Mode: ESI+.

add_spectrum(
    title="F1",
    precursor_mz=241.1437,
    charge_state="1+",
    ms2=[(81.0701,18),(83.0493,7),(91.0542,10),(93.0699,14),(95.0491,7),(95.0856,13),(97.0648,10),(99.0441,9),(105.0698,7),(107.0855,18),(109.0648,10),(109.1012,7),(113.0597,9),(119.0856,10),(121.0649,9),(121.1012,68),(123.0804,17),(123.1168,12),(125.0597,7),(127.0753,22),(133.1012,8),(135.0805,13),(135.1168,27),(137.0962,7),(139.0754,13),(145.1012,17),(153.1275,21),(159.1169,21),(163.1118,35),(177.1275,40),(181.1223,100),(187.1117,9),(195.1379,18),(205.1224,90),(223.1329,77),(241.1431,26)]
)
Composition C13H21O4+; not identified further. Confidence 1.00. Retention 6.2 min.
Peak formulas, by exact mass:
- m/z 241.1431 C13H21O4+ precursor
- m/z 223.1329 C13H19O3+ loss of H2O
- m/z 205.1224 C13H17O2+ loss of 2 H2O
- m/z 195.1379 C12H19O2+ loss of CH2O2
- m/z 187.1117 C13H15O+ loss of 3 H2O
- m/z 181.1223 C11H17O2+ loss of C2H4O2
- m/z 177.1275 C12H17O+ loss of CH2O2 + H2O
- m/z 163.1118 C11H15O+ loss of C2H6O3
- m/z 159.1169 C12H15+ loss of CH6O4
- m/z 153.1275 C10H17O+ loss of C3H4O3
- m/z 145.1012 C11H13+ loss of C2H8O4
- m/z 139.0754 C8H11O2+ loss of C5H10O2
- m/z 137.0962 C9H13O+ loss of C4H8O3
- m/z 135.1168 C10H15+ loss of C3H6O4
- m/z 127.0753 C7H11O2+ loss of C6H10O2
- m/z 125.0597 C7H9O2+ loss of C6H12O2
- m/z 123.1168 C9H15+ loss of C4H6O4
- m/z 121.0649 C8H9O+ loss of C5H12O3
- m/z 119.0856 C9H11+ loss of C4H10O4
- m/z 113.0597 C6H9O2+ loss of C7H12O2
- m/z 109.1012 C8H13+ loss of C5H8O4
- m/z 109.0648 C7H9O+ loss of C6H12O3
- m/z 107.0855 C8H11+ loss of C5H10O4
- m/z 105.0698 C8H9+ loss of C5H12O4
- m/z 99.0441 C5H7O2+ loss of C8H14O2
- m/z 97.0648 C6H9O+ loss of C7H12O3
- m/z 95.0856 C7H11+ loss of C6H10O4
- m/z 95.0491 C6H7O+ loss of C7H14O3
- m/z 93.0699 C7H9+ loss of C6H12O4
- m/z 91.0542 C7H7+ loss of C6H14O4
- m/z 83.0493 C5H7O+ loss of C8H14O3
- m/z 81.0701 C6H9+ loss of C7H12O4

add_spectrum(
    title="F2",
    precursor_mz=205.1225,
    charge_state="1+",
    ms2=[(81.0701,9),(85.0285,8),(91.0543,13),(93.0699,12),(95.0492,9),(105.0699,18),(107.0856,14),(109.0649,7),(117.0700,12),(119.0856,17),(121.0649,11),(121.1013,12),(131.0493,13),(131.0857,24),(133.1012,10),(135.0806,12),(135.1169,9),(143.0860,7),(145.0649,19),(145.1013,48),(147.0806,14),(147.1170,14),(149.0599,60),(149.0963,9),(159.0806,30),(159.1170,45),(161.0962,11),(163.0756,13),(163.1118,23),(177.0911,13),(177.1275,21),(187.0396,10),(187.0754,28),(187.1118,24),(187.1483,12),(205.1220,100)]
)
Composition C13H17O2+; not identified further. Confidence 1.00. Retention 6.2 min.
Peak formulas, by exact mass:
- m/z 205.1220 C13H17O2+ precursor
- m/z 187.1118 C13H15O+ loss of H2O
- m/z 177.1275 C12H17O+ loss of CO
- m/z 177.0911 C11H13O2+ loss of C2H4
- m/z 163.1118 C11H15O+ loss of C2H2O
- m/z 163.0756 C10H11O2+ loss of C3H6
- m/z 161.0962 C11H13O+ loss of C2H4O
- m/z 159.1170 C12H15+ loss of CH2O2
- m/z 159.0806 C11H11O+ loss of C2H6O
- m/z 149.0963 C10H13O+ loss of C3H4O
- m/z 149.0599 C9H9O2+ loss of C4H8
- m/z 147.1170 C11H15+ loss of C2H2O2
- m/z 147.0806 C10H11O+ loss of C3H6O
- m/z 145.1013 C11H13+ loss of C2H4O2
- m/z 145.0649 C10H9O+ loss of C3H8O
- m/z 143.0860 C11H11+ loss of C2H6O2
- m/z 135.1169 C10H15+ loss of C3H2O2
- m/z 131.0857 C10H11+ loss of C3H6O2
- m/z 131.0493 C9H7O+ loss of C4H10O
- m/z 121.0649 C8H9O+ loss of C5H8O
- m/z 119.0856 C9H11+ loss of C4H6O2
- m/z 117.0700 C9H9+ loss of C4H8O2
- m/z 109.0649 C7H9O+ loss of C6H8O
- m/z 107.0856 C8H11+ loss of C5H6O2
- m/z 105.0699 C8H9+ loss of C5H8O2
- m/z 95.0492 C6H7O+ loss of C7H10O
- m/z 93.0699 C7H9+ loss of C6H8O2
- m/z 91.0543 C7H7+ loss of C6H10O2
- m/z 85.0285 C4H5O2+ loss of C9H12
- m/z 81.0701 C6H9+ loss of C7H8O2

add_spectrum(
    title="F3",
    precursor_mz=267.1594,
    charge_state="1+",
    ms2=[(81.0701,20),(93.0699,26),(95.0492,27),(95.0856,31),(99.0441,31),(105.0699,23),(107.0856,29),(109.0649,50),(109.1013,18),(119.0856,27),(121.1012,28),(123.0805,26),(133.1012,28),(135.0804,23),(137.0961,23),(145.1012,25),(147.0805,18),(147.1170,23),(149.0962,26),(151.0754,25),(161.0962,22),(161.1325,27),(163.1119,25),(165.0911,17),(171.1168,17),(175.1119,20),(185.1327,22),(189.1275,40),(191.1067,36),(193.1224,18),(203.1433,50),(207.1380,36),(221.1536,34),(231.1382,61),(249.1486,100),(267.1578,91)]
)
Composition C15H23O4+; not identified further. Likely class: Prenol lipids. Confidence 1.00. Retention 6.2 min.
Peak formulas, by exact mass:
- m/z 267.1578 C15H23O4+ precursor
- m/z 249.1486 C15H21O3+ loss of H2O
- m/z 231.1382 C15H19O2+ loss of 2 H2O
- m/z 221.1536 C14H21O2+ loss of CH2O2
- m/z 207.1380 C13H19O2+ loss of C2H4O2
- m/z 203.1433 C14H19O+ loss of CH2O2 + H2O
- m/z 193.1224 C12H17O2+ loss of C3H6O2
- m/z 191.1067 C12H15O2+ loss of C3H8O2
- m/z 189.1275 C13H17O+ loss of C2H6O3
- m/z 185.1327 C14H17+ loss of CH6O4
- m/z 175.1119 C12H15O+ loss of C3H8O3
- m/z 171.1168 C13H15+ loss of C2H8O4
- m/z 165.0911 C10H13O2+ loss of C5H10O2
- m/z 163.1119 C11H15O+ loss of C4H8O3
- m/z 161.1325 C12H17+ loss of C3H6O4
- m/z 161.0962 C11H13O+ loss of C4H10O3
- m/z 151.0754 C9H11O2+ loss of C6H12O2
- m/z 149.0962 C10H13O+ loss of C5H10O3
- m/z 147.1170 C11H15+ loss of C4H8O4
- m/z 147.0805 C10H11O+ loss of C5H12O3
- m/z 145.1012 C11H13+ loss of C4H10O4
- m/z 137.0961 C9H13O+ loss of C6H10O3
- m/z 119.0856 C9H11+ loss of C6H12O4
- m/z 109.1013 C8H13+ loss of C7H10O4
- m/z 109.0649 C7H9O+ loss of C8H14O3
- m/z 107.0856 C8H11+ loss of C7H12O4
- m/z 105.0699 C8H9+ loss of C7H14O4
- m/z 99.0441 C5H7O2+ loss of C10H16O2
- m/z 95.0856 C7H11+ loss of C8H12O4
- m/z 95.0492 C6H7O+ loss of C9H16O3
- m/z 93.0699 C7H9+ loss of C8H14O4
- m/z 81.0701 C6H9+ loss of C9H14O4

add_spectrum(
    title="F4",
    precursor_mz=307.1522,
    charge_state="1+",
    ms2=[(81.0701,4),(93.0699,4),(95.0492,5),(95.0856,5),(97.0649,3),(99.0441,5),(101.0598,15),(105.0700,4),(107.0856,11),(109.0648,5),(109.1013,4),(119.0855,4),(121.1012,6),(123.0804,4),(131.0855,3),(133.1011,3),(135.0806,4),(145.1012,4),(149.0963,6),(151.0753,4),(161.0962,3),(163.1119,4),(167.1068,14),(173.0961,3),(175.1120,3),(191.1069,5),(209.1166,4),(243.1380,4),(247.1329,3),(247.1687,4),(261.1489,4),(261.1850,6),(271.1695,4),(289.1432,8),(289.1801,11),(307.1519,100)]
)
Ion C15H24NaO5+, likely [M+Na]+ of C15H24O5; structure open. Confidence 0.91. Retention 6.3 min.
Peak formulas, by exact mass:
- m/z 307.1519 C15H24NaO5+ precursor
- m/z 247.1329 C15H19O3+ loss of H5NaO2
- m/z 209.1166 C12H17O3+ loss of C3H7NaO2
- m/z 191.1069 C12H15O2+ loss of C3H9NaO3
- m/z 175.1120 C12H15O+ loss of C3H9NaO4
- m/z 173.0961 C12H13O+ loss of C3H11NaO4
- m/z 167.1068 C10H15O2+ loss of C5H9NaO3
- m/z 163.1119 C11H15O+ loss of C4H9NaO4
- m/z 161.0962 C11H13O+ loss of C4H11NaO4
- m/z 151.0753 C9H11O2+ loss of C6H13NaO3
- m/z 149.0963 C10H13O+ loss of C5H11NaO4
- m/z 145.1012 C11H13+ loss of C4H11NaO5
- m/z 131.0855 C10H11+ loss of C5H13NaO5
- m/z 119.0855 C9H11+ loss of C6H13NaO5
- m/z 109.1013 C8H13+ loss of C7H11NaO5
- m/z 109.0648 C7H9O+ loss of C8H15NaO4
- m/z 107.0856 C8H11+
- m/z 105.0700 C8H9+
- m/z 101.0598 C5H9O2+
- m/z 99.0441 C5H7O2+
- m/z 97.0649 C6H9O+
- m/z 95.0856 C7H11+
- m/z 95.0492 C6H7O+
- m/z 93.0699 C7H9+
- m/z 81.0701 C6H9+

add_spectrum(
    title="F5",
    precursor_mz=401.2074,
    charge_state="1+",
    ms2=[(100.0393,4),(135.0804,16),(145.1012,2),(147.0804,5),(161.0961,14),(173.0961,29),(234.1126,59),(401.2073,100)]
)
Ion C22H29N2O5+, likely [M+H]+ of C22H28N2O5; structure open. Confidence 0.88. Retention 6.3 min.
Peak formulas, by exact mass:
- m/z 401.2073 C22H29N2O5+ precursor
- m/z 234.1126 C13H16NO3+ loss of C9H13NO2
- m/z 173.0961 C12H13O+
- m/z 161.0961 C11H13O+
- m/z 147.0804 C10H11O+
- m/z 100.0393 C4H6NO2+
Chance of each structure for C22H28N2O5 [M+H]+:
- CC(Cc1ccc(OCC2CNC(=O)O2)cc1)NCC(O)COc1ccccc1 (in silico): 0.20
- other: 0.80

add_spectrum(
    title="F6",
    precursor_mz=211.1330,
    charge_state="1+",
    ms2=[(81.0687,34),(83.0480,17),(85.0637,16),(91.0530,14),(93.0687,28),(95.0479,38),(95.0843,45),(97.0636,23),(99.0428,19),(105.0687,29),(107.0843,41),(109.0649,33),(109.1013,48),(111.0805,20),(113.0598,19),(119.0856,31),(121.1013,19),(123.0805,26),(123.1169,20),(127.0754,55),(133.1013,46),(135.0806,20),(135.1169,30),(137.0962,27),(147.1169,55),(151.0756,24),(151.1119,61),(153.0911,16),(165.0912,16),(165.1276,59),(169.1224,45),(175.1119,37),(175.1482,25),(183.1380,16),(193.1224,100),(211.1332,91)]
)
Ion C12H19O3+, likely [M+H]+ of C12H18O3; structure open. Confidence 0.83. Retention 6.3 min.
Peak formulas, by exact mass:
- m/z 211.1332 C12H19O3+ precursor
- m/z 193.1224 C12H17O2+ loss of H2O
- m/z 183.1380 C11H19O2+ loss of CO
- m/z 175.1119 C12H15O+ loss of 2 H2O
- m/z 169.1224 C10H17O2+ loss of C2H2O
- m/z 165.1276 C11H17O+ loss of CH2O2
- m/z 165.0912 C10H13O2+ loss of C2H6O
- m/z 153.0911 C9H13O2+ loss of C3H6O
- m/z 151.1119 C10H15O+ loss of C2H4O2
- m/z 151.0756 C9H11O2+ loss of C3H8O
- m/z 147.1169 C11H15+ loss of CH2O2 + H2O
- m/z 137.0962 C9H13O+ loss of C3H6O2
- m/z 135.1169 C10H15+ loss of C2H4O3
- m/z 127.0754 C7H11O2+ loss of C5H8O
- m/z 123.1169 C9H15+ loss of C3H4O3
- m/z 119.0856 C9H11+ loss of C3H8O3
- m/z 113.0598 C6H9O2+ loss of C6H10O
- m/z 111.0805 C7H11O+ loss of C5H8O2
- m/z 109.1013 C8H13+ loss of C4H6O3
- m/z 109.0649 C7H9O+ loss of C5H10O2

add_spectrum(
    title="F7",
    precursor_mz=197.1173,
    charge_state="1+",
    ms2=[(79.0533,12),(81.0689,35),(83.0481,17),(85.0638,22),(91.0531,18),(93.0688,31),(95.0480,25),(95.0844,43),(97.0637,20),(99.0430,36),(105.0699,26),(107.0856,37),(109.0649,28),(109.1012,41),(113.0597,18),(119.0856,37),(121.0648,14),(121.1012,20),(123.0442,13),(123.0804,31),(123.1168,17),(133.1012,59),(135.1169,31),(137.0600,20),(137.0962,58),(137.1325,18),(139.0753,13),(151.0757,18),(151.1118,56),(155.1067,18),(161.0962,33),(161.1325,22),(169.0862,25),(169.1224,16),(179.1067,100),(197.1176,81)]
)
Composition C11H17O3+; not identified further. Confidence 1.00. Retention 6.3 min.
Peak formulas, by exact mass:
- m/z 197.1176 C11H17O3+ precursor
- m/z 179.1067 C11H15O2+ loss of H2O
- m/z 169.1224 C10H17O2+ loss of CO
- m/z 169.0862 C9H13O3+ loss of C2H4
- m/z 161.0962 C11H13O+ loss of 2 H2O
- m/z 155.1067 C9H15O2+ loss of C2H2O
- m/z 151.1118 C10H15O+ loss of CH2O2
- m/z 151.0757 C9H11O2+ loss of C2H6O
- m/z 139.0753 C8H11O2+ loss of C3H6O
- m/z 137.0962 C9H13O+ loss of C2H4O2
- m/z 137.0600 C8H9O2+ loss of C3H8O
- m/z 135.1169 C10H15+ loss of CH2O3
- m/z 123.1168 C9H15+ loss of C2H2O3
- m/z 123.0442 C7H7O2+ loss of C4H10O
- m/z 121.0648 C8H9O+ loss of C3H8O2
- m/z 119.0856 C9H11+ loss of C2H6O3
- m/z 113.0597 C6H9O2+ loss of C5H8O
- m/z 109.1012 C8H13+ loss of C3H4O3
- m/z 109.0649 C7H9O+ loss of C4H8O2
- m/z 107.0856 C8H11+ loss of C3H6O3
- m/z 105.0699 C8H9+ loss of C3H8O3
Chance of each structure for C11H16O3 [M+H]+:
- Loliolide, CC1(C)CC(O)CC2(C)OC(=O)C=C12: 0.18
- other: 0.82

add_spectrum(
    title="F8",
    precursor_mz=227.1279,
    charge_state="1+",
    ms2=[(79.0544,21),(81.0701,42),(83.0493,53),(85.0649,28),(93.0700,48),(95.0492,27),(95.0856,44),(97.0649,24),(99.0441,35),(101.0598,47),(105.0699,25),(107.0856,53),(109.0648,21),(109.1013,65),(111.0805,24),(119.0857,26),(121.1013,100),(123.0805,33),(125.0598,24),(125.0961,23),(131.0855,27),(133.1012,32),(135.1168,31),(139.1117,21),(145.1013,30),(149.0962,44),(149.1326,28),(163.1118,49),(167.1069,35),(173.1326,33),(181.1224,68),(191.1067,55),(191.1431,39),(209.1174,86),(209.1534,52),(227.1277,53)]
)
Composition C12H19O4+; not identified further. Confidence 0.99. Retention 6.3 min.
Peak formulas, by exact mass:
- m/z 227.1277 C12H19O4+ precursor
- m/z 209.1174 C12H17O3+ loss of H2O
- m/z 191.1067 C12H15O2+ loss of 2 H2O
- m/z 181.1224 C11H17O2+ loss of CH2O2
- m/z 167.1069 C10H15O2+ loss of C2H4O2
- m/z 163.1118 C11H15O+ loss of CH2O2 + H2O
- m/z 149.1326 C11H17+ loss of CH2O4
- m/z 149.0962 C10H13O+ loss of C2H6O3
- m/z 145.1013 C11H13+ loss of CH6O4
- m/z 139.1117 C9H15O+ loss of C3H4O3
- m/z 135.1168 C10H15+ loss of C2H4O4
- m/z 131.0855 C10H11+ loss of C2H8O4
- m/z 125.0961 C8H13O+ loss of C4H6O3
- m/z 125.0598 C7H9O2+ loss of C5H10O2
- m/z 119.0857 C9H11+ loss of C3H8O4
- m/z 111.0805 C7H11O+ loss of C5H8O3
- m/z 109.1013 C8H13+ loss of C4H6O4
- m/z 109.0648 C7H9O+ loss of C5H10O3
- m/z 107.0856 C8H11+ loss of C4H8O4
- m/z 105.0699 C8H9+ loss of C4H10O4
- m/z 101.0598 C5H9O2+ loss of C7H10O2
- m/z 99.0441 C5H7O2+ loss of C7H12O2
- m/z 97.0649 C6H9O+ loss of C6H10O3
- m/z 95.0856 C7H11+ loss of C5H8O4
- m/z 95.0492 C6H7O+ loss of C6H12O3
- m/z 93.0700 C7H9+ loss of C5H10O4
- m/z 85.0649 C5H9O+ loss of C7H10O3
- m/z 83.0493 C5H7O+ loss of C7H12O3
- m/z 81.0701 C6H9+ loss of C6H10O4
- m/z 79.0544 C6H7+ loss of C6H12O4

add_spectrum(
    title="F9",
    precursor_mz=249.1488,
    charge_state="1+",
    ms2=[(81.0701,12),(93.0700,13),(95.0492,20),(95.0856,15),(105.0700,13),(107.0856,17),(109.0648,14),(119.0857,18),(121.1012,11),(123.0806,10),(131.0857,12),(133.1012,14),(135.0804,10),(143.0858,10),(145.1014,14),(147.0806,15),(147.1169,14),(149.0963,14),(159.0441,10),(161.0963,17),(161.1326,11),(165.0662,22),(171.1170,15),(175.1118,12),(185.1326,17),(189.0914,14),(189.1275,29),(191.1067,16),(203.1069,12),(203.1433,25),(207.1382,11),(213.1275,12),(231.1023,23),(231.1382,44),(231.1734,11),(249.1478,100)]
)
Composition C15H21O3+; not identified further. Likely class: Prenol lipids. Confidence 1.00. Retention 6.3 min.
Peak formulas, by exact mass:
- m/z 249.1478 C15H21O3+ precursor
- m/z 231.1382 C15H19O2+ loss of H2O
- m/z 213.1275 C15H17O+ loss of 2 H2O
- m/z 207.1382 C13H19O2+ loss of C2H2O
- m/z 203.1433 C14H19O+ loss of CH2O2
- m/z 203.1069 C13H15O2+ loss of C2H6O
- m/z 191.1067 C12H15O2+ loss of C3H6O
- m/z 189.1275 C13H17O+ loss of C2H4O2
- m/z 189.0914 C12H13O2+ loss of C3H8O
- m/z 185.1326 C14H17+ loss of CH2O2 + H2O
- m/z 175.1118 C12H15O+ loss of C3H6O2
- m/z 171.1170 C13H15+ loss of C2H6O3
- m/z 161.1326 C12H17+ loss of C3H4O3
- m/z 161.0963 C11H13O+ loss of C4H8O2
- m/z 149.0963 C10H13O+ loss of C5H8O2
- m/z 147.1169 C11H15+ loss of C4H6O3
- m/z 147.0806 C10H11O+ loss of C5H10O2
- m/z 145.1014 C11H13+ loss of C4H8O3
- m/z 143.0858 C11H11+ loss of C4H10O3
- m/z 131.0857 C10H11+ loss of C5H10O3
- m/z 119.0857 C9H11+ loss of C6H10O3
- m/z 109.0648 C7H9O+ loss of C8H12O2
- m/z 107.0856 C8H11+ loss of C7H10O3
- m/z 105.0700 C8H9+ loss of C7H12O3
- m/z 95.0856 C7H11+ loss of C8H10O3
- m/z 95.0492 C6H7O+ loss of C9H14O2
- m/z 93.0700 C7H9+ loss of C8H12O3
- m/z 81.0701 C6H9+ loss of C9H12O3

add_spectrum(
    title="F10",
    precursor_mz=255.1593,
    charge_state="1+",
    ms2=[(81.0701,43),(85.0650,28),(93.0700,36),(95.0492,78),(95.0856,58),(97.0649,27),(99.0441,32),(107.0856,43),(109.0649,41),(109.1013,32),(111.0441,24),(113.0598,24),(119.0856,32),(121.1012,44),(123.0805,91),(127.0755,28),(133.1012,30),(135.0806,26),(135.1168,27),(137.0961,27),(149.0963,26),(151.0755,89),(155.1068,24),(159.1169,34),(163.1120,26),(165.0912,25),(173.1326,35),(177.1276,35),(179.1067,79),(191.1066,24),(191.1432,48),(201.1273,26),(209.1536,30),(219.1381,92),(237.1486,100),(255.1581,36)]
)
Ion C14H23O4+, likely [M+H]+ of C14H22O4; structure open. Confidence 0.84. Retention 6.3 min.
Peak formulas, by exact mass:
- m/z 255.1581 C14H23O4+ precursor
- m/z 237.1486 C14H21O3+ loss of H2O
- m/z 219.1381 C14H19O2+ loss of 2 H2O
- m/z 209.1536 C13H21O2+ loss of CH2O2
- m/z 201.1273 C14H17O+ loss of 3 H2O
- m/z 191.1432 C13H19O+ loss of CH2O2 + H2O
- m/z 191.1066 C12H15O2+ loss of C2H8O2
- m/z 179.1067 C11H15O2+ loss of C3H8O2
- m/z 177.1276 C12H17O+ loss of C2H6O3
- m/z 173.1326 C13H17+ loss of CH6O4
- m/z 165.0912 C10H13O2+ loss of C4H10O2
- m/z 163.1120 C11H15O+ loss of C3H8O3
- m/z 159.1169 C12H15+ loss of C2H8O4
- m/z 155.1068 C9H15O2+ loss of C5H8O2
- m/z 151.0755 C9H11O2+ loss of C5H12O2
- m/z 149.0963 C10H13O+ loss of C4H10O3
- m/z 137.0961 C9H13O+ loss of C5H10O3
- m/z 135.1168 C10H15+ loss of C4H8O4
- m/z 127.0755 C7H11O2+ loss of C7H12O2
- m/z 119.0856 C9H11+ loss of C5H12O4
- m/z 113.0598 C6H9O2+ loss of C8H14O2
- m/z 111.0441 C6H7O2+ loss of C8H16O2
- m/z 109.1013 C8H13+ loss of C6H10O4
- m/z 109.0649 C7H9O+ loss of C7H14O3
- m/z 107.0856 C8H11+ loss of C6H12O4
- m/z 99.0441 C5H7O2+ loss of C9H16O2
- m/z 97.0649 C6H9O+ loss of C8H14O3
- m/z 95.0856 C7H11+ loss of C7H12O4
- m/z 95.0492 C6H7O+ loss of C8H16O3
- m/z 93.0700 C7H9+ loss of C7H14O4
- m/z 85.0650 C5H9O+ loss of C9H14O3
- m/z 81.0701 C6H9+ loss of C8H14O4
Chance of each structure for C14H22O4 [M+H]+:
- CC1CCC2C(C)OC3OC4(C)CCC1C32OO4: 0.31
- merulin A, CC1(C)CCC(=O)C2(C)OOC3CC12CCC3O: 0.08
- CC1CCC2CCOC3OC4(C)CCC1C23OO4: 0.04
- CC1CC2(C)OC(C)(C1O)C1(C)OC2C(C)C1=O (in silico): 0.03
- other: 0.54

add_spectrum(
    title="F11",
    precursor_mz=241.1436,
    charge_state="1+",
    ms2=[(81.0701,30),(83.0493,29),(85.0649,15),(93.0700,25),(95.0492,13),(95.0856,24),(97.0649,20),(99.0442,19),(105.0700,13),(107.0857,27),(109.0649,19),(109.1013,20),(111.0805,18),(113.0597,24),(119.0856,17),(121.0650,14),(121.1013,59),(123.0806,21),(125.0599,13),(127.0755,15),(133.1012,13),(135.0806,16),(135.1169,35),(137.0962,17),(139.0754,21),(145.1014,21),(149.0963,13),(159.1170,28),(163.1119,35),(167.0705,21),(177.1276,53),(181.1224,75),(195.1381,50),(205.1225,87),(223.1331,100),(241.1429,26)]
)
Level 3: related to the [M+H-H2O]+ ion of 2-(6-hydroxy-6-methyloctyl)-2H-furan-5-one, CCC(C)(O)CCCCCC1C=CC(=O)O1, with +O2 (+31.9898 Da). That gives C13H21O4+. Treat the relationship as a lead only. Retention 6.4 min.
Peak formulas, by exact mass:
- m/z 241.1429 C13H21O4+ precursor
- m/z 223.1331 C13H19O3+ loss of H2O
- m/z 205.1225 C13H17O2+ loss of 2 H2O
- m/z 195.1381 C12H19O2+ loss of CH2O2
- m/z 181.1224 C11H17O2+ loss of C2H4O2
- m/z 167.0705 C9H11O3+ loss of C4H10O
- m/z 149.0963 C10H13O+ loss of C3H8O3
- m/z 145.1014 C11H13+ loss of C2H8O4
- m/z 139.0754 C8H11O2+ loss of C5H10O2
- m/z 135.1169 C10H15+ loss of C3H6O4
- m/z 127.0755 C7H11O2+ loss of C6H10O2
- m/z 125.0599 C7H9O2+ loss of C6H12O2
- m/z 121.0650 C8H9O+ loss of C5H12O3
- m/z 119.0856 C9H11+ loss of C4H10O4
- m/z 113.0597 C6H9O2+ loss of C7H12O2
- m/z 111.0805 C7H11O+ loss of C6H10O3
- m/z 109.1013 C8H13+ loss of C5H8O4
- m/z 109.0649 C7H9O+ loss of C6H12O3
- m/z 107.0857 C8H11+ loss of C5H10O4
- m/z 105.0700 C8H9+ loss of C5H12O4
- m/z 99.0442 C5H7O2+ loss of C8H14O2
- m/z 95.0856 C7H11+ loss of C6H10O4
- m/z 95.0492 C6H7O+ loss of C7H14O3
- m/z 93.0700 C7H9+ loss of C6H12O4
- m/z 83.0493 C5H7O+ loss of C8H14O3
- m/z 81.0701 C6H9+ loss of C7H12O4

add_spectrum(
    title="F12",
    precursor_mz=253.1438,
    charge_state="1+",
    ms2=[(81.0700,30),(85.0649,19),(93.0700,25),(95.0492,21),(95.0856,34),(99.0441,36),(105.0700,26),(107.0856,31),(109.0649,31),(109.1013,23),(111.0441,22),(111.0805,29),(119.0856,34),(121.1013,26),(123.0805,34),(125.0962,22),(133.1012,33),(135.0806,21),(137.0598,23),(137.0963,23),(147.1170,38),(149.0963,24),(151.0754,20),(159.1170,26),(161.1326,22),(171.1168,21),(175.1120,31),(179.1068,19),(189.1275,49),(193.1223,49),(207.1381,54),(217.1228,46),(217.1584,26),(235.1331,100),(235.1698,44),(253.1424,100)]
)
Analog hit: artemisinin | CC1CCC2C(C)C(=O)OC3OC4(C)CCC1C32OO4 | [M+H-H2O]+ | delta -12.0000 | -C. That gives C14H21O4+. Treat the relationship as a lead only. Retention 6.4 min.
Peak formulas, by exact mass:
- m/z 253.1424 C14H21O4+ precursor
- m/z 235.1331 C14H19O3+ loss of H2O
- m/z 217.1228 C14H17O2+ loss of 2 H2O
- m/z 207.1381 C13H19O2+ loss of CH2O2
- m/z 193.1223 C12H17O2+ loss of C2H4O2
- m/z 189.1275 C13H17O+ loss of CH2O2 + H2O
- m/z 179.1068 C11H15O2+ loss of C3H6O2
- m/z 175.1120 C12H15O+ loss of C2H6O3
- m/z 171.1168 C13H15+ loss of CH6O4
- m/z 161.1326 C12H17+ loss of C2H4O4
- m/z 159.1170 C12H15+ loss of C2H6O4
- m/z 151.0754 C9H11O2+ loss of C5H10O2
- m/z 149.0963 C10H13O+ loss of C4H8O3
- m/z 147.1170 C11H15+ loss of C3H6O4
- m/z 137.0963 C9H13O+ loss of C5H8O3
- m/z 119.0856 C9H11+ loss of C5H10O4
- m/z 111.0805 C7H11O+ loss of C7H10O3
- m/z 109.1013 C8H13+ loss of C6H8O4
- m/z 109.0649 C7H9O+ loss of C7H12O3
- m/z 107.0856 C8H11+ loss of C6H10O4
- m/z 105.0700 C8H9+ loss of C6H12O4
- m/z 99.0441 C5H7O2+ loss of C9H14O2
- m/z 95.0856 C7H11+ loss of C7H10O4
- m/z 95.0492 C6H7O+ loss of C8H14O3
- m/z 93.0700 C7H9+ loss of C7H12O4
- m/z 85.0649 C5H9O+ loss of C9H12O3
- m/z 81.0700 C6H9+ loss of C8H12O4

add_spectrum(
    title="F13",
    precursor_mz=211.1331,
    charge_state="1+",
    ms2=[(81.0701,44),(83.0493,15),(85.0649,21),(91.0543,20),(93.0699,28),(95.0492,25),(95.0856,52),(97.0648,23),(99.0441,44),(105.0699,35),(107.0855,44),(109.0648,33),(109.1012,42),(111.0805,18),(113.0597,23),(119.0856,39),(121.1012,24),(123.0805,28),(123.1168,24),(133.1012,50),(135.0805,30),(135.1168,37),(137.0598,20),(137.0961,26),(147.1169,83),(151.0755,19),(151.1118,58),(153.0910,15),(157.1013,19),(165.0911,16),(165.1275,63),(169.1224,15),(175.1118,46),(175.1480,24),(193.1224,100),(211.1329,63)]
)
Ion C12H19O3+, likely [M+H]+ of C12H18O3; structure open. Confidence 0.83. Retention 6.4 min.
Peak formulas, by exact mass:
- m/z 211.1329 C12H19O3+ precursor
- m/z 193.1224 C12H17O2+ loss of H2O
- m/z 175.1118 C12H15O+ loss of 2 H2O
- m/z 169.1224 C10H17O2+ loss of C2H2O
- m/z 165.1275 C11H17O+ loss of CH2O2
- m/z 165.0911 C10H13O2+ loss of C2H6O
- m/z 157.1013 C12H13+ loss of 3 H2O
- m/z 153.0910 C9H13O2+ loss of C3H6O
- m/z 151.1118 C10H15O+ loss of C2H4O2
- m/z 151.0755 C9H11O2+ loss of C3H8O
- m/z 147.1169 C11H15+ loss of CH2O2 + H2O
- m/z 137.0961 C9H13O+ loss of C3H6O2
- m/z 137.0598 C8H9O2+ loss of C4H10O
- m/z 135.1168 C10H15+ loss of C2H4O3
- m/z 123.1168 C9H15+ loss of C3H4O3
- m/z 119.0856 C9H11+ loss of C3H8O3
- m/z 113.0597 C6H9O2+ loss of C6H10O
- m/z 111.0805 C7H11O+ loss of C5H8O2
- m/z 109.1012 C8H13+ loss of C4H6O3
- m/z 109.0648 C7H9O+ loss of C5H10O2
- m/z 107.0855 C8H11+ loss of C4H8O3
- m/z 105.0699 C8H9+ loss of C4H10O3
- m/z 99.0441 C5H7O2+ loss of C7H12O
- m/z 97.0648 C6H9O+ loss of C6H10O2
- m/z 95.0856 C7H11+ loss of C5H8O3
- m/z 95.0492 C6H7O+ loss of C6H12O2
- m/z 93.0699 C7H9+ loss of C5H10O3
- m/z 91.0543 C7H7+ loss of C5H12O3
- m/z 85.0649 C5H9O+ loss of C7H10O2
- m/z 83.0493 C5H7O+ loss of C7H12O2
- m/z 81.0701 C6H9+ loss of C6H10O3

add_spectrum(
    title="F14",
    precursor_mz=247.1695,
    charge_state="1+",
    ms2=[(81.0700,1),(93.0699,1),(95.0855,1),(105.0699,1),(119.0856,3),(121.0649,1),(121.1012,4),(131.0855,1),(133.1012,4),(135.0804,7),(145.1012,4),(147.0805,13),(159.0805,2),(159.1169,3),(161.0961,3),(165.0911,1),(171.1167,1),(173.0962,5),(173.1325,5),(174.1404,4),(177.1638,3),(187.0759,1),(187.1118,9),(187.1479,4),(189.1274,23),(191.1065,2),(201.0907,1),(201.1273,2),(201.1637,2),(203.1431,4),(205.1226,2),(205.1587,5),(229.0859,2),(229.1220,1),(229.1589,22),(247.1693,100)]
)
Composition C16H23O2+; not identified further. Confidence 1.00. Retention 6.4 min.
Peak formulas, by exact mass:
- m/z 247.1693 C16H23O2+ precursor
- m/z 229.1589 C16H21O+ loss of H2O
- m/z 205.1587 C14H21O+ loss of C2H2O
- m/z 205.1226 C13H17O2+ loss of C3H6
- m/z 203.1431 C14H19O+ loss of C2H4O
- m/z 201.1637 C15H21+ loss of CH2O2
- m/z 201.1273 C14H17O+ loss of C2H6O
- m/z 191.1065 C12H15O2+ loss of C4H8
- m/z 189.1274 C13H17O+ loss of C3H6O
- m/z 187.1479 C14H19+ loss of C2H4O2
- m/z 187.1118 C13H15O+ loss of C3H8O
- m/z 177.1638 C13H21+ loss of C3H2O2
- m/z 174.1404 C13H18+•
- m/z 173.1325 C13H17+ loss of C3H6O2
- m/z 173.0962 C12H13O+ loss of C4H10O
- m/z 171.1167 C13H15+ loss of C3H8O2
- m/z 165.0911 C10H13O2+ loss of C6H10
- m/z 161.0961 C11H13O+ loss of C5H10O
- m/z 159.1169 C12H15+ loss of C4H8O2
- m/z 159.0805 C11H11O+ loss of C5H12O
- m/z 147.0805 C10H11O+ loss of C6H12O
- m/z 145.1012 C11H13+ loss of C5H10O2
- m/z 131.0855 C10H11+ loss of C6H12O2
- m/z 121.0649 C8H9O+ loss of C8H14O
- m/z 119.0856 C9H11+ loss of C7H12O2
- m/z 105.0699 C8H9+ loss of C8H14O2
- m/z 95.0855 C7H11+ loss of C9H12O2
- m/z 93.0699 C7H9+ loss of C9H14O2
- m/z 81.0700 C6H9+ loss of C10H14O2

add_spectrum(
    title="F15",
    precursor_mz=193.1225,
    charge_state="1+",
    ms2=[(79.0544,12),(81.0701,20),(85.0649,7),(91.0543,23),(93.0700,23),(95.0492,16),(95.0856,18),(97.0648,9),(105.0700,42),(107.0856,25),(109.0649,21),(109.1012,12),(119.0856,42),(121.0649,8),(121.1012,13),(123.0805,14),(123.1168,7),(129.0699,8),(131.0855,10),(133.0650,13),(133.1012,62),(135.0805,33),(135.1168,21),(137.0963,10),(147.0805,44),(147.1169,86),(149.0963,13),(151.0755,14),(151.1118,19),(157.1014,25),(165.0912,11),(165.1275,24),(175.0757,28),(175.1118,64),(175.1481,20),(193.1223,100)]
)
Composition C12H17O2+; not identified further. Confidence 1.00. Retention 6.4 min.
Peak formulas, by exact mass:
- m/z 193.1223 C12H17O2+ precursor
- m/z 175.1118 C12H15O+ loss of H2O
- m/z 165.1275 C11H17O+ loss of CO
- m/z 165.0912 C10H13O2+ loss of C2H4
- m/z 157.1014 C12H13+ loss of 2 H2O
- m/z 151.1118 C10H15O+ loss of C2H2O
- m/z 151.0755 C9H11O2+ loss of C3H6
- m/z 149.0963 C10H13O+ loss of C2H4O
- m/z 147.1169 C11H15+ loss of CH2O2
- m/z 147.0805 C10H11O+ loss of C2H6O
- m/z 137.0963 C9H13O+ loss of C3H4O
- m/z 135.1168 C10H15+ loss of C2H2O2
- m/z 133.0650 C9H9O+ loss of C3H8O
- m/z 131.0855 C10H11+ loss of C2H6O2
- m/z 129.0699 C10H9+ loss of C2H8O2
- m/z 123.1168 C9H15+ loss of C3H2O2
- m/z 121.0649 C8H9O+ loss of C4H8O
- m/z 119.0856 C9H11+ loss of C3H6O2
- m/z 109.1012 C8H13+ loss of C4H4O2
- m/z 109.0649 C7H9O+ loss of C5H8O
- m/z 107.0856 C8H11+ loss of C4H6O2
- m/z 105.0700 C8H9+ loss of C4H8O2
- m/z 97.0648 C6H9O+ loss of C6H8O
- m/z 95.0856 C7H11+ loss of C5H6O2
- m/z 95.0492 C6H7O+ loss of C6H10O
- m/z 93.0700 C7H9+ loss of C5H8O2
- m/z 91.0543 C7H7+ loss of C5H10O2
- m/z 85.0649 C5H9O+ loss of C7H8O
- m/z 81.0701 C6H9+ loss of C6H8O2
- m/z 79.0544 C6H7+ loss of C6H10O2

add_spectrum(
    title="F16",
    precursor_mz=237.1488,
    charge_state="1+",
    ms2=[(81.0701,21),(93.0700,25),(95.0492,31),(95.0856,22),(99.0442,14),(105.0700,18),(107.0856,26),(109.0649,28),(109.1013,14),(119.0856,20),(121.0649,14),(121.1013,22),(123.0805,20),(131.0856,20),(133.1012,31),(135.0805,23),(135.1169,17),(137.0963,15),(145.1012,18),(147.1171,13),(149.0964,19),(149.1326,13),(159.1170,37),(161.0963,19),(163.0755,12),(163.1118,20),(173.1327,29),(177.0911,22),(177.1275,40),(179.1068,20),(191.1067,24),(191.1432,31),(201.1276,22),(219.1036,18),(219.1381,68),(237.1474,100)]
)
Composition C14H21O3+; not identified further. Confidence 1.00. Retention 6.4 min.
Peak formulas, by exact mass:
- m/z 237.1474 C14H21O3+ precursor
- m/z 219.1381 C14H19O2+ loss of H2O
- m/z 201.1276 C14H17O+ loss of 2 H2O
- m/z 191.1432 C13H19O+ loss of CH2O2
- m/z 191.1067 C12H15O2+ loss of C2H6O
- m/z 179.1068 C11H15O2+ loss of C3H6O
- m/z 177.1275 C12H17O+ loss of C2H4O2
- m/z 177.0911 C11H13O2+ loss of C3H8O
- m/z 173.1327 C13H17+ loss of CH2O2 + H2O
- m/z 163.1118 C11H15O+ loss of C3H6O2
- m/z 163.0755 C10H11O2+ loss of C4H10O
- m/z 161.0963 C11H13O+ loss of C3H8O2
- m/z 159.1170 C12H15+ loss of C2H6O3
- m/z 149.1326 C11H17+ loss of C3H4O3
- m/z 149.0964 C10H13O+ loss of C4H8O2
- m/z 147.1171 C11H15+ loss of C3H6O3
- m/z 145.1012 C11H13+ loss of C3H8O3
- m/z 137.0963 C9H13O+ loss of C5H8O2
- m/z 135.1169 C10H15+ loss of C4H6O3
- m/z 131.0856 C10H11+ loss of C4H10O3
- m/z 121.0649 C8H9O+ loss of C6H12O2
- m/z 119.0856 C9H11+ loss of C5H10O3
- m/z 109.1013 C8H13+ loss of C6H8O3
- m/z 109.0649 C7H9O+ loss of C7H12O2
- m/z 107.0856 C8H11+ loss of C6H10O3
- m/z 105.0700 C8H9+ loss of C6H12O3
- m/z 99.0442 C5H7O2+ loss of C9H14O
- m/z 95.0856 C7H11+ loss of C7H10O3
- m/z 95.0492 C6H7O+ loss of C8H14O2
- m/z 93.0700 C7H9+ loss of C7H12O3
- m/z 81.0701 C6H9+ loss of C8H12O3

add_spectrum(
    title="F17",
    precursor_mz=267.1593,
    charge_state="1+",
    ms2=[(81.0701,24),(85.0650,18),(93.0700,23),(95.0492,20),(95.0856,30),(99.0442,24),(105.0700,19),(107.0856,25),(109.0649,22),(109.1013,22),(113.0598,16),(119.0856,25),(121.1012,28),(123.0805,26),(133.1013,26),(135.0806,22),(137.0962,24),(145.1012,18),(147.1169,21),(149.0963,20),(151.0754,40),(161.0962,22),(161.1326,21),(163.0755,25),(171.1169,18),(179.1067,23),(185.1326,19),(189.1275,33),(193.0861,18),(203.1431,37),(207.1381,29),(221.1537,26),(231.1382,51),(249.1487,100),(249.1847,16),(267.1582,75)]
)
Composition C15H23O4+; not identified further. Likely class: Prenol lipids. May be an in-source fragment. Confidence 1.00. Retention 6.4 min.
Peak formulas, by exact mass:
- m/z 267.1582 C15H23O4+ precursor
- m/z 249.1487 C15H21O3+ loss of H2O
- m/z 231.1382 C15H19O2+ loss of 2 H2O
- m/z 221.1537 C14H21O2+ loss of CH2O2
- m/z 207.1381 C13H19O2+ loss of C2H4O2
- m/z 203.1431 C14H19O+ loss of CH2O2 + H2O
- m/z 193.0861 C11H13O3+ loss of C4H10O
- m/z 189.1275 C13H17O+ loss of C2H6O3
- m/z 185.1326 C14H17+ loss of CH6O4
- m/z 179.1067 C11H15O2+ loss of C4H8O2
- m/z 171.1169 C13H15+ loss of C2H8O4
- m/z 163.0755 C10H11O2+ loss of C5H12O2
- m/z 161.1326 C12H17+ loss of C3H6O4
- m/z 161.0962 C11H13O+ loss of C4H10O3
- m/z 151.0754 C9H11O2+ loss of C6H12O2
- m/z 149.0963 C10H13O+ loss of C5H10O3
- m/z 147.1169 C11H15+ loss of C4H8O4
- m/z 145.1012 C11H13+ loss of C4H10O4
- m/z 137.0962 C9H13O+ loss of C6H10O3
- m/z 119.0856 C9H11+ loss of C6H12O4
- m/z 113.0598 C6H9O2+ loss of C9H14O2
- m/z 109.1013 C8H13+ loss of C7H10O4
- m/z 109.0649 C7H9O+ loss of C8H14O3
- m/z 107.0856 C8H11+ loss of C7H12O4
- m/z 105.0700 C8H9+ loss of C7H14O4
- m/z 99.0442 C5H7O2+ loss of C10H16O2
- m/z 95.0856 C7H11+ loss of C8H12O4
- m/z 95.0492 C6H7O+ loss of C9H16O3
- m/z 93.0700 C7H9+ loss of C8H14O4
- m/z 85.0650 C5H9O+ loss of C10H14O3
- m/z 81.0701 C6H9+ loss of C9H14O4

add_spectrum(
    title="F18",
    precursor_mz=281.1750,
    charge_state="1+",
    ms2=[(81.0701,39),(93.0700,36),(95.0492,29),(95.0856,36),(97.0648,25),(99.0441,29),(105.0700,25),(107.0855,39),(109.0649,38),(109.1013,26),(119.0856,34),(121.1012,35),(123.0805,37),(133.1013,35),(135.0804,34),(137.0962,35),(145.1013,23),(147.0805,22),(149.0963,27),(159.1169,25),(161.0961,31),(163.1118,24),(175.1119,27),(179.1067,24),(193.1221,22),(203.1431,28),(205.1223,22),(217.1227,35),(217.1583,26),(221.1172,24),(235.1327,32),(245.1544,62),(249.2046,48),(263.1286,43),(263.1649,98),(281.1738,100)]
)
Composition C16H25O4+; not identified further. Confidence 0.99. Retention 6.5 min.
Peak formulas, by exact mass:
- m/z 281.1738 C16H25O4+ precursor
- m/z 263.1649 C16H23O3+ loss of H2O
- m/z 245.1544 C16H21O2+ loss of 2 H2O
- m/z 235.1327 C14H19O3+ loss of C2H6O
- m/z 221.1172 C13H17O3+ loss of C3H8O
- m/z 217.1583 C15H21O+ loss of CH2O2 + H2O
- m/z 217.1227 C14H17O2+ loss of C2H8O2
- m/z 205.1223 C13H17O2+ loss of C3H8O2
- m/z 203.1431 C14H19O+ loss of C2H6O3
- m/z 193.1221 C12H17O2+ loss of C4H8O2
- m/z 179.1067 C11H15O2+ loss of C5H10O2
- m/z 175.1119 C12H15O+ loss of C4H10O3
- m/z 163.1118 C11H15O+ loss of C5H10O3
- m/z 161.0961 C11H13O+ loss of C5H12O3
- m/z 159.1169 C12H15+ loss of C4H10O4
- m/z 149.0963 C10H13O+ loss of C6H12O3
- m/z 147.0805 C10H11O+ loss of C6H14O3
- m/z 145.1013 C11H13+ loss of C5H12O4
- m/z 137.0962 C9H13O+ loss of C7H12O3
- m/z 119.0856 C9H11+ loss of C7H14O4
- m/z 109.1013 C8H13+ loss of C8H12O4
- m/z 109.0649 C7H9O+ loss of C9H16O3
- m/z 107.0855 C8H11+ loss of C8H14O4
- m/z 105.0700 C8H9+ loss of C8H16O4
- m/z 99.0441 C5H7O2+ loss of C11H18O2
- m/z 97.0648 C6H9O+ loss of C10H16O3
- m/z 95.0856 C7H11+ loss of C9H14O4
- m/z 95.0492 C6H7O+ loss of C10H18O3
- m/z 93.0700 C7H9+ loss of C9H16O4
- m/z 81.0701 C6H9+

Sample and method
Source given for the study: environmental samples
MS platform: Q Exactive
Preparation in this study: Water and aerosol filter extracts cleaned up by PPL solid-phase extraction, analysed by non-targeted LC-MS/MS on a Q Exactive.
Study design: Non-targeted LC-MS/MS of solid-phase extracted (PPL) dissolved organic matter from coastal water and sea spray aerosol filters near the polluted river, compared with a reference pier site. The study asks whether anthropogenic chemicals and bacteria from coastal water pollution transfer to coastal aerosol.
Run details: material: aerosol filter extract
Dataset: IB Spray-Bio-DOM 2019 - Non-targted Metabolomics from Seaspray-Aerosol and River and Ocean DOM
